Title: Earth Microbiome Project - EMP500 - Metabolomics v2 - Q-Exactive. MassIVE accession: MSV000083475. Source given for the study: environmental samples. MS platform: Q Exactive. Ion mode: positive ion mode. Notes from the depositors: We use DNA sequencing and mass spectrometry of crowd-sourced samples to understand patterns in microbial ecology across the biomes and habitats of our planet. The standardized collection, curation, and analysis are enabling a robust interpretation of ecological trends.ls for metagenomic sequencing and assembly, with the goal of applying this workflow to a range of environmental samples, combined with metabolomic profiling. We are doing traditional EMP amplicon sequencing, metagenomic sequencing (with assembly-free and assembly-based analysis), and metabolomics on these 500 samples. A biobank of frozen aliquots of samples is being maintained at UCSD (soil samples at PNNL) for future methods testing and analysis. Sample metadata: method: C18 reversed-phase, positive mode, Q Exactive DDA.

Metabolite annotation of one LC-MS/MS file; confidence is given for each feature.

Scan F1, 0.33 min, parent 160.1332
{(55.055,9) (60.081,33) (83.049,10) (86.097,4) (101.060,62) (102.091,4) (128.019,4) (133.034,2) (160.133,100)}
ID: The ion is C8H18NO2+. (p = 1.00)

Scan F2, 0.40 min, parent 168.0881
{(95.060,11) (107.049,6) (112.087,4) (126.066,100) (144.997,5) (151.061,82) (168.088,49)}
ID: Ion C6H10N5O+, likely [M+H]+ of C6H9N5O; structure open. (p = 0.91).
Candidates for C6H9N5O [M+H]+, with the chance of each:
2-(4-methyl-6-oxo-1H-pyrimidin-2-yl)guanidine, Cc1cc(=O)[nH]c(N=C(N)N)n1 46%
2-Amino-2,3,6,7-tetrahydro-1H-pteridin-4-one, NC1NC(=O)C2=NCCN=C2N1 12%
Cc1cnc(N=C(N)N)[nH]c1=O (in silico) 3%
other 39%

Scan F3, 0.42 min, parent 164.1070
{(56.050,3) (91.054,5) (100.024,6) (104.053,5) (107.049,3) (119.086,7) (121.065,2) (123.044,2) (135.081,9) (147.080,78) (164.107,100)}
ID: The ion is C10H14NO+. Likely class: Tetrahydroisoquinolines. (p = 1.00)

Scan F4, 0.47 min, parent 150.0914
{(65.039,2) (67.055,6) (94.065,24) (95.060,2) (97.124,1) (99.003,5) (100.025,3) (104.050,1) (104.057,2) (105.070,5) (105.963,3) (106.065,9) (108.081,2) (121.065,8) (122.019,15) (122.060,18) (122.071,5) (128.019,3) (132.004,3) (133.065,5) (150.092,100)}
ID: The ion is C9H12NO+. (p = 1.00)

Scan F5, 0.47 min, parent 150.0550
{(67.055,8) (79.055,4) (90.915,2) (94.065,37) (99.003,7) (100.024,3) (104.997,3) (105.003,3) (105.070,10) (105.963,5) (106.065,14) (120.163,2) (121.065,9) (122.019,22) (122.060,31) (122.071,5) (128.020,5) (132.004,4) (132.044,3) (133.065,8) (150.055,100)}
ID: The ion is C8H8NO2+. (p = 1.00).
Candidates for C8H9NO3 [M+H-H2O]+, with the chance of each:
Pyridoxal, Cc1ncc(CO)c(C=O)c1O 25%
other 75%

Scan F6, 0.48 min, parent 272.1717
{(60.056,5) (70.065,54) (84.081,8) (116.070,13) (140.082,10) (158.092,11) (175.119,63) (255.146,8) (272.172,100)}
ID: [M+H]+ of C11H21N5O3. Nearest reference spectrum Prolylarginine, N=C(N)NCCCC(NC(=O)C1CCCN1)C(=O)O; the fit is partial, so an isomer is as likely. Belongs to Organic acids and derivatives / Carboxylic acids and derivatives.

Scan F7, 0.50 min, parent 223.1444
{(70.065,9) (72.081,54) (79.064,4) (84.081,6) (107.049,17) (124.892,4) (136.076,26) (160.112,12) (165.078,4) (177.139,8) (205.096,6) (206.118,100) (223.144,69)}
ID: The ion is C12H19N2O2+. Likely class: Benzene and substituted derivatives. (p = 1.00)

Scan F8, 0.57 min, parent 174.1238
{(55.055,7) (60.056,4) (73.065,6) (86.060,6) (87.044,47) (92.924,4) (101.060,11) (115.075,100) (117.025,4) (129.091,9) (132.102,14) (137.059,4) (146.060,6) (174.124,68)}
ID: Ion C7H16N3O2+, likely [M+H]+ of C7H15N3O2; structure open. Likely class: Carboxylic acids and derivatives. (p = 0.96).
Candidates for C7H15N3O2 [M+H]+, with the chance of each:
ethyl 4-(diaminomethylideneamino)butanoate, CCOC(=O)CCCNC(=N)N (in silico) 17%
other 83%

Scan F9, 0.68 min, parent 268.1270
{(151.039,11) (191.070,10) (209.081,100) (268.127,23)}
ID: No confident match or formula.

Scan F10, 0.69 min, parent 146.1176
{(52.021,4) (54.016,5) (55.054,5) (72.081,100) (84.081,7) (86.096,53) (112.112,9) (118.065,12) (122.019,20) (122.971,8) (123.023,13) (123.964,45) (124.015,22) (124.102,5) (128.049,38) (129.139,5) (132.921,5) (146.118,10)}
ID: The ion is C7H16NO2+. (p = 1.00)

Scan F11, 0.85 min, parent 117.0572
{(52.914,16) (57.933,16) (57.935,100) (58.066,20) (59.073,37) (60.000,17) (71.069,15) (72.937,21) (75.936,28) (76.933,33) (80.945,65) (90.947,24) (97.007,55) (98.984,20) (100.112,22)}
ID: Unassigned.

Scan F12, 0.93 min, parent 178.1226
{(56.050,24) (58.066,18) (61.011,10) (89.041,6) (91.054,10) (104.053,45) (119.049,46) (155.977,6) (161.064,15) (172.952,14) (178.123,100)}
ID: The ion is C11H16NO+. (p = 0.99).
Candidates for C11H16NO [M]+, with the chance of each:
trimethyl(phenacyl)azanium, C[N+](C)(C)CC(=O)c1ccccc1 24%
(2-formylphenyl)methyl-trimethylazanium, C[N+](C)(C)Cc1ccccc1C=O 14%
other 62%
